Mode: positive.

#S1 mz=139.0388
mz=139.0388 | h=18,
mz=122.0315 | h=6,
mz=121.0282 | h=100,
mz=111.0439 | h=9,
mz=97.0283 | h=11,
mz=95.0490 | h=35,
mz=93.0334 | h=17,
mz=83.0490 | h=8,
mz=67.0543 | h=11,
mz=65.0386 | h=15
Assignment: Composition C7H7O3+; not identified further. Estimated probability 1.00. It comes off at 1.5 min.
Fragment ions: 65.0386 C5H5+ (C2H2O3 lost); 67.0543 C5H7+ (C2O3 lost); 83.0490 C5H7O+ (C2O2 lost); 93.0334 C6H5O+ (CH2O2 lost); 95.0490 C6H7O+ (CO2 lost); 97.0283 C5H5O2+ (C2H2O lost); 111.0439 C6H7O2+ (CO lost); 121.0282 C7H5O2+ (H2O lost); 139.0388 C7H7O3+ precursor

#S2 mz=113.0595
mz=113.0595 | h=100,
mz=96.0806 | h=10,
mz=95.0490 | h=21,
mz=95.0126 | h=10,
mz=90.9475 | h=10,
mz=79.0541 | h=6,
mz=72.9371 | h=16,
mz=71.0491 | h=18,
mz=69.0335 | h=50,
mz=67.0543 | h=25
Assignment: Composition C6H9O2+; not identified further. Estimated probability 1.00. It comes off at 1.4 min.
Fragment ions: 67.0543 C5H7+ (CH2O2 lost); 69.0335 C4H5O+ (C2H4O lost); 71.0491 C4H7O+ (C2H2O lost); 95.0490 C6H7O+ (H2O lost); 113.0595 C6H9O2+ precursor
Possible structures for C6H10O3 [M+H-H2O]+ (probability): 0.14 (Hydroxyethyl)methacrylate, C=C(C)C(=O)OCCO; 0.86 none of these

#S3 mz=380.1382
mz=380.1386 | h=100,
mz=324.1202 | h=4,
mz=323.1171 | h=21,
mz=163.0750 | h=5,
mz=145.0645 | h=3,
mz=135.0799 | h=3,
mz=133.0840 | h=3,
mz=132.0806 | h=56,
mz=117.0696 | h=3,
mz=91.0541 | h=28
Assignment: C24H17N3O2, [M+H]+: Benzomalvin B or an isomer (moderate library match). CN1C(=O)c2ccccc2-n2c(nc3ccccc3c2=O)C1=Cc1ccccc1. Compound class: Pyrimidodiazepines. It comes off at 1.5 min.
Fragment ions: 91.0541 C7H7+; 132.0806 C9H10N+; 323.1171 C22H15N2O+ (C2H3NO lost); 380.1386 C24H18N3O2+ precursor

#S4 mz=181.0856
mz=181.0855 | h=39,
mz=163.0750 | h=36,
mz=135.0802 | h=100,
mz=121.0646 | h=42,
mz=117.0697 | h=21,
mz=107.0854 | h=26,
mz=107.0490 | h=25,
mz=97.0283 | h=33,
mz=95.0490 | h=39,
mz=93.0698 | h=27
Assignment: Composition C10H13O3+; not identified further. Estimated probability 1.00. It comes off at 1.5 min.
Fragment ions: 93.0698 C7H9+ (C3H4O3 lost); 95.0490 C6H7O+ (C4H6O2 lost); 97.0283 C5H5O2+ (C5H8O lost); 107.0490 C7H7O+ (C3H6O2 lost); 107.0854 C8H11+ (C2H2O3 lost); 117.0697 C9H9+ (CH2O2 + H2O lost); 121.0646 C8H9O+ (C2H4O2 lost); 135.0802 C9H11O+ (CH2O2 lost); 163.0750 C10H11O2+ (H2O lost); 181.0855 C10H13O3+ precursor

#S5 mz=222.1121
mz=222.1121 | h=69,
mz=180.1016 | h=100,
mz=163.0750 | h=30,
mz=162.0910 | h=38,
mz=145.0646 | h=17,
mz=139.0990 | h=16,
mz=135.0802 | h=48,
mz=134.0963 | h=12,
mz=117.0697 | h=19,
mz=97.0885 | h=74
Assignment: Composition C12H16NO3+; not identified further. Estimated probability 1.00. It comes off at 1.6 min.
Fragment ions: 117.0697 C9H9+ (C3H7NO3 lost); 134.0963 C9H12N+ (C3H4O3 lost); 135.0802 C9H11O+ (C3H5NO2 lost); 145.0646 C10H9O+ (C2H7NO2 lost); 162.0910 C10H12NO+ (C2H4O2 lost); 163.0750 C10H11O2+ (C2H5NO lost); 180.1016 C10H14NO2+ (C2H2O lost); 222.1121 C12H16NO3+ precursor

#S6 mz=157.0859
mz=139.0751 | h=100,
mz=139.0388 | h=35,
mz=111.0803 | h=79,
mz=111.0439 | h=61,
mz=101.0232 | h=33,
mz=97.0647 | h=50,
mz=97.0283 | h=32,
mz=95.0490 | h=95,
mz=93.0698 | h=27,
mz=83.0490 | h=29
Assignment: The ion is best explained as C8H13O3+. It comes off at 1.5 min.
Fragment ions: 83.0490 C5H7O+ (C3H6O2 lost); 93.0698 C7H9+ (CH2O2 + H2O lost); 95.0490 C6H7O+ (C2H6O2 lost); 97.0283 C5H5O2+ (C3H8O lost); 97.0647 C6H9O+ (C2H4O2 lost); 101.0232 C4H5O3+ (C4H8 lost); 111.0439 C6H7O2+ (C2H6O lost); 111.0803 C7H11O+ (CH2O2 lost); 139.0751 C8H11O2+ (H2O lost)

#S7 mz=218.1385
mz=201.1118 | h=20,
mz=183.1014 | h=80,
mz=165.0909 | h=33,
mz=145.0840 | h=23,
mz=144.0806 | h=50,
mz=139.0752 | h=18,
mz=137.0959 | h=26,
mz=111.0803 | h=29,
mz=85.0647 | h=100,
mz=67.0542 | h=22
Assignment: Ion C10H20NO4+, likely [M+NH4]+ of C10H16O4; structure open. Estimated probability 0.96. It comes off at 1.4 min.
Fragment ions: 67.0542 C5H7+ (C5H13NO4 lost); 85.0647 C5H9O+ (C5H11NO3 lost); 111.0803 C7H11O+ (C3H9NO3 lost); 137.0959 C9H13O+ (CH7NO3 lost); 139.0752 C8H11O2+ (C2H9NO2 lost); 165.0909 C10H13O2+ (2 H2O + NH3 lost); 183.1014 C10H15O3+ (H2O + NH3 lost); 201.1118 C10H17O4+ (NH3 lost)

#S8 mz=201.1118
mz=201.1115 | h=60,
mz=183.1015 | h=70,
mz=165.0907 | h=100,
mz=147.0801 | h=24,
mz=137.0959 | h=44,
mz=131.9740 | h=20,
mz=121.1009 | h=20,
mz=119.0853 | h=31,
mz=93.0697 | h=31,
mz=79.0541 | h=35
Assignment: Composition C10H17O4+; not identified further. Estimated probability 1.00. It comes off at 1.4 min.
Fragment ions: 79.0541 C6H7+ (C4H10O4 lost); 93.0697 C7H9+ (C3H8O4 lost); 119.0853 C9H11+ (CH6O4 lost); 121.1009 C9H13+ (CH4O4 lost); 137.0959 C9H13O+ (CH2O2 + H2O lost); 147.0801 C10H11O+ (3 H2O lost); 165.0907 C10H13O2+ (2 H2O lost); 183.1015 C10H15O3+ (H2O lost); 201.1115 C10H17O4+ precursor

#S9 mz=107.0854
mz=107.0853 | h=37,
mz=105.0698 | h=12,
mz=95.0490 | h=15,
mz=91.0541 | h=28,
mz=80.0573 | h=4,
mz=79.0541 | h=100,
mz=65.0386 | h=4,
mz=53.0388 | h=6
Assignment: Composition C8H11+; not identified further. Estimated probability 1.00. It comes off at 1.5 min.
Fragment ions: 53.0388 C4H5+ (C4H6 lost); 65.0386 C5H5+ (C3H6 lost); 79.0541 C6H7+ (C2H4 lost); 91.0541 C7H7+ (CH4 lost); 107.0853 C8H11+ precursor

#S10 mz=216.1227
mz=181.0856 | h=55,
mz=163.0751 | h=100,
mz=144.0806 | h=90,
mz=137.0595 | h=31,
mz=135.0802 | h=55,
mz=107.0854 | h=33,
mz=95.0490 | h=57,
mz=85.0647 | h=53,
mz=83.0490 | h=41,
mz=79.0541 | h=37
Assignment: Composition C10H18NO4+; not identified further. Estimated probability 1.00. It comes off at 1.4 min.
Fragment ions: 79.0541 C6H7+ (C4H11NO4 lost); 83.0490 C5H7O+ (C5H11NO3 lost); 85.0647 C5H9O+ (C5H9NO3 lost); 95.0490 C6H7O+ (C4H11NO3 lost); 107.0854 C8H11+ (C2H7NO4 lost); 135.0802 C9H11O+ (CH7NO3 lost); 137.0595 C8H9O2+ (C2H9NO2 lost); 163.0751 C10H11O2+ (2 H2O + NH3 lost); 181.0856 C10H13O3+ (H2O + NH3 lost)

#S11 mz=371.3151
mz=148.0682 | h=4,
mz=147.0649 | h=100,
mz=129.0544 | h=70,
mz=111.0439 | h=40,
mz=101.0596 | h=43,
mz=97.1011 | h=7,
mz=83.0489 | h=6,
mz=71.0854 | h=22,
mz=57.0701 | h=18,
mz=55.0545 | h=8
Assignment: Di(2-ethylhexyl) adipate, C22H42O4, [M+H]+, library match (level 2). SMILES CCCCC(CC)COC(=O)CCCCC(=O)OCC(CC)CCCC. It comes off at 1.4 min.
Fragment ions: 55.0545 C4H7+; 57.0701 C4H9+ (*CCCC); 71.0854 C5H11+; 101.0596 C5H9O2+; 111.0439 C6H7O2+; 129.0544 C6H9O3+; 147.0649 C6H11O4+

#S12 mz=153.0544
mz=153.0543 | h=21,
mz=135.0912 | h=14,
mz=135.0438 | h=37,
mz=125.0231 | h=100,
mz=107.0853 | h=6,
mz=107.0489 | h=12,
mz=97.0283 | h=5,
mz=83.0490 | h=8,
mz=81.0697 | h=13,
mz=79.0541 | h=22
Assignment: Composition C8H9O3+; not identified further. Estimated probability 1.00. It comes off at 1.5 min.
Fragment ions: 79.0541 C6H7+ (C2H2O3 lost); 81.0697 C6H9+ (C2O3 lost); 83.0490 C5H7O+ (C3H2O2 lost); 97.0283 C5H5O2+ (C3H4O lost); 107.0489 C7H7O+ (CH2O2 lost); 125.0231 C6H5O3+ (C2H4 lost); 135.0438 C8H7O2+ (H2O lost); 153.0543 C8H9O3+ precursor

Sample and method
Organism: Alternaria
Mass spectrometer: Q Exactive
Study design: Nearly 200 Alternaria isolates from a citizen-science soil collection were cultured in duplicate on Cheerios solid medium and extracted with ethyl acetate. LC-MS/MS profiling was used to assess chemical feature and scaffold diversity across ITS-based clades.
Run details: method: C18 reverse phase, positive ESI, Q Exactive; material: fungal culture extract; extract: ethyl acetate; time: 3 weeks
Title: Chemical and Genetic Fungal Diversity
